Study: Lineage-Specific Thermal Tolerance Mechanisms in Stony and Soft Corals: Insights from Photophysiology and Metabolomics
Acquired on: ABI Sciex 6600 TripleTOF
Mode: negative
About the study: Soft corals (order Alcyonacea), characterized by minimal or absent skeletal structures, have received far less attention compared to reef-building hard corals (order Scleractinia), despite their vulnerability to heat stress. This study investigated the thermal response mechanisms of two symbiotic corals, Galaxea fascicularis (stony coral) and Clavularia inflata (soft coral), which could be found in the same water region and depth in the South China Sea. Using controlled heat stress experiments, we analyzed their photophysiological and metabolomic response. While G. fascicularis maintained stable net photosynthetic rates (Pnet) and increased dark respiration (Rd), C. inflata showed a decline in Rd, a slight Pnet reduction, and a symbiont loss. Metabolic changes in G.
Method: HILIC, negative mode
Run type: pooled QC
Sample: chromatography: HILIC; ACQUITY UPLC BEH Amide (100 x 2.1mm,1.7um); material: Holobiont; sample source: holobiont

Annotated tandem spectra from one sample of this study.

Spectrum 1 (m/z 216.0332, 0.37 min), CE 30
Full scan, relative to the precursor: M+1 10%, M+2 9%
69.9761|1.00 [C2NS-]
113.9654|0.38 [C3NO2S-]
143.0050|0.91
Tentative composition C8H10NO4S-.

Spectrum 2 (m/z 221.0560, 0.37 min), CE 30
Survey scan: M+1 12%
65.9983|1.00 [C3NO-]
89.0146|0.18
90.0215|0.84
98.0240|0.45 [C4H4NO2-]
118.0174|0.12
143.0025|0.03
147.0205|0.09
149.0346|0.35 [C7H5N2O2-]
221.0569|0.03 [precursor]
Composition C10H9N2O4-; not identified further. Likely class: Carboxylic acids and derivatives.

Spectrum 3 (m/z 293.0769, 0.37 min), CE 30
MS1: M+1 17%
65.9988|0.75 [C3NO-]
89.0156|0.04
90.0226|0.03
112.0400|0.52 [C5H6NO2-]
118.0176|0.04
121.0180|0.15
122.0246|0.04
148.9516|0.06
149.0351|0.43 [C7H5N2O2-]
160.9989|0.38
161.0345|0.08 [C8H5N2O2-]
175.9861|0.08
178.0165|0.03
184.0589|0.11
191.0077|0.12
205.0232|0.03
221.0573|1.00 [C10H9N2O4-]
293.0764|0.47 [precursor]
C13H13N2O6-; most likely C13H14N2O6 as [M-H]-. No structure assigned.
Structure candidates for C13H14N2O6 [M-H]-, most likely first: CCOC(=O)C(C#N)(C=C(C#N)C(=O)OC)C(=O)OCC (in silico): 0.15 | other: 0.85

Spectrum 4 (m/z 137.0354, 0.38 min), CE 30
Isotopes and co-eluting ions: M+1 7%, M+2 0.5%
64.0073|0.95
65.0153|1.00 [C3HN2-]
C6H5N2O2-; most likely C6H6N2O2 as [M-H]-. No structure assigned.

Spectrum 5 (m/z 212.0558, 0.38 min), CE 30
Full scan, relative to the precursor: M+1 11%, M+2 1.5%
65.9991|1.00 [C3NO-]
67.0067|0.19
95.0008|0.36
112.0397|0.02
138.0195|0.03
C9H10NO5-; most likely C9H11NO5 as [M-H]-. No structure assigned.
Structure candidates for C9H11NO5 [M-H]-, most likely first: diethyl 2-cyano-3-oxobutanedioate, CCOC(=O)C(=O)C(C#N)C(=O)OCC: 0.41 | diethyl 1,2-oxazole-4,5-dicarboxylate, CCOC(=O)c1cnoc1C(=O)OCC: 0.06 | other: 0.53

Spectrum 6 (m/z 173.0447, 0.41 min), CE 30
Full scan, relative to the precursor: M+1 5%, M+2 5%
41.0055|0.05
43.0189|0.08 [C2H3O-]
45.0344|0.08 [C2H5O-]
68.9987|1.00 [C3HO2-]
99.0083|0.25 [C4H3O3-]
114.0262|0.05
130.0213|0.09
136.9395|0.09
Composition C7H9O5-; not identified further.

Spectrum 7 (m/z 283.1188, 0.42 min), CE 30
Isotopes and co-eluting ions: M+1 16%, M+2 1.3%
65.0264|0.03
65.9993|0.87 [C3NO-]
66.0352|0.15 [C4H4N-]
79.9576|0.03
95.9517|0.02
96.9617|0.05
110.0258|0.03
112.0399|0.51 [C5H6NO2-]
133.0797|0.04
138.0553|1.00 [C7H8NO2-]
163.0251|0.07
197.0607|0.04 [C13H9O2-]
201.0620|0.02
213.0625|0.03
237.0804|0.02
Tentative composition C15H15N4O2-.

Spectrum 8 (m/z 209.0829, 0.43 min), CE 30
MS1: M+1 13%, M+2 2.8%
41.9989|0.17
79.9561|0.02
95.9510|0.02
96.9596|1.00 [HO4S-]
209.0836|0.05 [precursor]
C8H17O4S-; most likely C8H18O4S as [M-H]-. No structure assigned. Likely class: Organic sulfuric acids and derivatives.

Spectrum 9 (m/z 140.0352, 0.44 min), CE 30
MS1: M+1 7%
43.0189|0.05 [C2H3O-]
45.0349|0.03
65.9987|1.00 [C3NO-]
Composition C6H6NO3-; not identified further.

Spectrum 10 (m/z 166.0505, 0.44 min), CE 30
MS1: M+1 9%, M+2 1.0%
41.0033|0.04
43.0193|0.31 [C2H3O-]
45.0346|0.25 [C2H5O-]
50.0046|0.08 [C3N-]
64.0182|0.10 [C4H2N-]
65.0031|0.53 [C4HO-]
65.9992|0.04
82.0051|0.02
92.0136|0.90
92.9976|1.00
120.0084|0.95
Composition C8H8NO3-; not identified further.

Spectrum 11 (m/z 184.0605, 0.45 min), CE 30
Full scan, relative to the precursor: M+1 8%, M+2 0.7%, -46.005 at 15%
41.9984|0.14 [CNO-]
65.9987|1.00 [C3NO-]
67.0070|0.03
Composition C8H10NO4-; not identified further.

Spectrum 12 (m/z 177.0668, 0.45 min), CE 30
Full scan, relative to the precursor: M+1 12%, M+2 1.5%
52.0195|1.00 [C3H2N-]
103.0294|0.03
Composition C9H9N2O2-; not identified further. This ion alone may not settle the call.

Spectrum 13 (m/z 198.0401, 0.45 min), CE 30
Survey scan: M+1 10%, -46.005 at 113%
43.0191|0.03
45.0357|0.08 [C2H5O-]
52.0191|1.00 [C3H2N-]
65.9974|0.07 [C3NO-]
67.0086|0.07
80.0142|0.82 [C4H2NO-]
99.9254|0.09
108.0094|0.07
139.9064|0.08
Composition C8H8NO5-; not identified further.

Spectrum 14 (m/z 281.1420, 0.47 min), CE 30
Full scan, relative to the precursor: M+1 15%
79.9556|0.02
96.9601|0.82 [HO4S-]
281.1438|1.00 [precursor]
C12H25O5S-; most likely C12H26O5S as [M-H]-. No structure assigned. Likely class: Organic sulfuric acids and derivatives.
Structure candidates for C12H26O5S [M-H]-, most likely first: 12-hydroxydodecyl hydrogen sulfate, O=S(=O)(O)OCCCCCCCCCCCCO: 0.12 | 2-hydroxydodecyl hydrogen sulfate, CCCCCCCCCCC(O)COS(=O)(=O)O: 0.06 | other: 0.82

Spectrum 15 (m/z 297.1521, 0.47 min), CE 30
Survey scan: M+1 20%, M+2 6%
183.0121|0.16 [C8H7O3S-]
184.0197|0.08
197.0292|0.01
297.1534|1.00 [precursor]
C16H25O3S-; most likely C16H26O3S as [M-H]-. No structure assigned. Likely class: Benzene and substituted derivatives.
Structure candidates for C16H26O3S [M-H]-, most likely first: 4-decan-3-ylbenzenesulfonic acid, CCCCCCCC(CC)c1ccc(S(=O)(=O)O)cc1: 0.19 | 4-decan-2-ylbenzenesulfonic acid, CCCCCCCCC(C)c1ccc(S(=O)(=O)O)cc1: 0.07 | 4-decylbenzenesulfonic acid, CCCCCCCCCCc1ccc(S(=O)(=O)O)cc1: 0.05 | 4-decan-5-ylbenzenesulfonic acid, CCCCCC(CCCC)c1ccc(S(=O)(=O)O)cc1: 0.04 | C10-LAS, CCCCCCC(CCC)c1ccc(S(=O)(=O)O)cc1: 0.04 | other: 0.61

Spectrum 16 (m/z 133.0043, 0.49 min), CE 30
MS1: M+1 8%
50.0040|1.00 [C3N-]
77.0138|0.22 [C4HN2-]
105.0083|0.03
105.9928|0.03
133.0043|0.04 [precursor]
C6HN2O2-; most likely C6H2N2O2 as [M-H]-. No structure assigned.

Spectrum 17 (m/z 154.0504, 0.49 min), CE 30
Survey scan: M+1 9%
43.0219|0.17
50.0037|0.41 [C3N-]
54.0385|0.10
65.9995|1.00 [C3NO-]
68.9983|0.32 [C3HO2-]
69.0042|0.32
C7H8NO3-; most likely C7H9NO3 as [M-H]-. No structure assigned.
Structure candidates for C7H9NO3 [M-H]-, most likely first: ethyl 2-cyanoacetoacetate, CCOC(=O)C(C#N)C(C)=O: 0.11 | 4-butylidene-1,2-oxazolidine-3,5-dione, CCCC=C1C(=O)NOC1=O: 0.04 | 4-butan-2-ylidene-1,3-oxazolidine-2,5-dione, CCC(C)=C1NC(=O)OC1=O: 0.04 | other: 0.81

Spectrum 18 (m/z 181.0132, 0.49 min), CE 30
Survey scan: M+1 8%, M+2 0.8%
51.0246|0.15 [C4H3-]
53.0396|0.19
57.9795|0.07
65.0391|0.16 [C5H5-]
65.9987|0.06
79.0187|0.02
79.9570|0.06
80.0122|0.04
81.0323|0.21
96.9594|0.32
108.0170|0.10
109.0302|1.00 [C6H5O2-]
C8H5O5-; most likely C8H6O5 as [M-H]-. No structure assigned.

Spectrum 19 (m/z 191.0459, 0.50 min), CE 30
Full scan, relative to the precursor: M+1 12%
41.9998|0.07 [CNO-]
64.0196|0.18 [C4H2N-]
90.0223|0.03
91.0283|0.02
92.0136|0.03
106.0169|0.05
119.0252|1.00
Composition C9H7N2O3-; not identified further. Likely class: Pyridines and derivatives.

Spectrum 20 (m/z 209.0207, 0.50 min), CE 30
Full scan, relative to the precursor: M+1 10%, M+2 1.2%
50.0041|0.31 [C3N-]
52.0198|0.32 [C3H2N-]
77.0144|0.19 [C4HN2-]
79.0063|0.03
96.9600|0.04
97.9876|0.06 [C3NO3-]
122.9963|1.00
Formula only (level 4): C8H6N2O5, [M-H]-.

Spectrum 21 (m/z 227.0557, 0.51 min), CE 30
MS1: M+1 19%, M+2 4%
53.0058|0.08
80.0135|0.09
80.9971|0.19 [C4HO2-]
82.0063|0.27
96.9929|0.21 [C4HO3-]
99.9257|0.11
124.0055|0.08
125.9961|1.00
126.0308|0.46
127.0029|0.08 [C5H3O4-]
137.0193|0.10
137.0293|0.11
139.0033|0.12
143.0246|0.23
154.0275|0.63
155.0351|0.48 [C7H7O4-]
184.0185|0.07
199.0250|0.11 [C8H7O6-]
Composition C10H11O6-; not identified further.

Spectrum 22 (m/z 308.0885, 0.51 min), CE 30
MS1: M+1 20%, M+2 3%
41.9994|0.14 [CNO-]
45.0354|0.08 [C2H5O-]
64.0200|0.07 [C4H2N-]
66.0352|0.16 [C4H4N-]
68.9989|0.17 [C3HO2-]
109.0171|0.99
110.0251|0.16 [C5H4NO2-]
113.0247|0.19 [C5H5O3-]
119.0258|1.00
136.0045|0.11
138.0558|0.16 [C7H8NO2-]
148.0291|0.07
152.0353|0.10 [C7H6NO3-]
153.0433|0.22
163.0159|0.05
163.0501|0.09 [C8H7N2O2-]
182.0459|0.04
191.0462|0.20 [C9H7N2O3-]
C13H14N3O6-; most likely C13H15N3O6 as [M-H]-. No structure assigned.

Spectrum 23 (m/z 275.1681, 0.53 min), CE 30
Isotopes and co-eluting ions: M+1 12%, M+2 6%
79.9572|1.00
80.9646|0.20 [HO3S-]
275.1687|0.33 [precursor]
C14H27O3S-; most likely C14H28O3S as [M-H]-. No structure assigned. Likely class: Organic sulfonic acids and derivatives.
Structure candidates for C14H28O3S [M-H]-, most likely first: tetradec-1-ene-1-sulfonic acid, CCCCCCCCCCCCC=CS(=O)(=O)O: 0.44 | other: 0.56

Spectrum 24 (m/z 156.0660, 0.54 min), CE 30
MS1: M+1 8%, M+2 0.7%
43.0193|0.09 [C2H3O-]
45.0352|0.03
50.0035|0.08 [C3N-]
52.0194|1.00 [C3H2N-]
96.0070|0.02
97.0293|0.02
Composition C7H10NO3-; not identified further.

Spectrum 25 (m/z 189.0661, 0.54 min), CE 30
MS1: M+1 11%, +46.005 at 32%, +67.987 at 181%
64.0183|1.00 [C4H2N-]
65.9987|0.06 [C3NO-]
79.9572|0.12
88.0197|0.06
89.0103|0.04
115.0312|0.69
143.0240|0.15
Tentative composition C10H9N2O2-.

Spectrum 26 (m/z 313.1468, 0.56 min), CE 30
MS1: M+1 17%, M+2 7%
91.0210|0.01 [C3H7OS-]
183.0115|0.10 [C8H7O3S-]
184.0196|0.04
313.1489|1.00 [precursor]
C16H25O4S-; most likely C16H26O4S as [M-H]-. No structure assigned. Likely class: Benzene and substituted derivatives.

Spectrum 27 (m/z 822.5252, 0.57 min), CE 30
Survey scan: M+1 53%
303.2317|0.03 [C20H31O2-]
375.2286|0.03 [C19H36O5P-]
536.3033|0.01 [C25H47NO9P-]
819.9043|0.01
822.5305|1.00 [precursor]
Composition C45H77NO10P-; not identified further. Likely class: Glycerophospholipids.

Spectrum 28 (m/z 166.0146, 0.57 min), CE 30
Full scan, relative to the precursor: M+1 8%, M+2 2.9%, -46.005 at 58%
41.0036|0.04 [C2HO-]
43.0197|0.15
45.0350|0.19
50.0047|0.11 [C3N-]
64.0199|0.09 [C4H2N-]
65.0034|0.50 [C4HO-]
65.9983|0.69 [C3NO-]
79.9567|0.02
92.0130|0.70
92.9981|1.00
95.0129|0.03
107.0000|0.24
111.9366|0.03
120.0092|0.78
122.9972|0.08
Composition C7H4NO4-; not identified further.

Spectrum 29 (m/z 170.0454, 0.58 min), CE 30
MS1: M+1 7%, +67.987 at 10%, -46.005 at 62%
41.9990|0.85 [CNO-]
96.0084|1.00 [C4H2NO2-]
124.0034|0.70
Composition C7H8NO4-; not identified further.
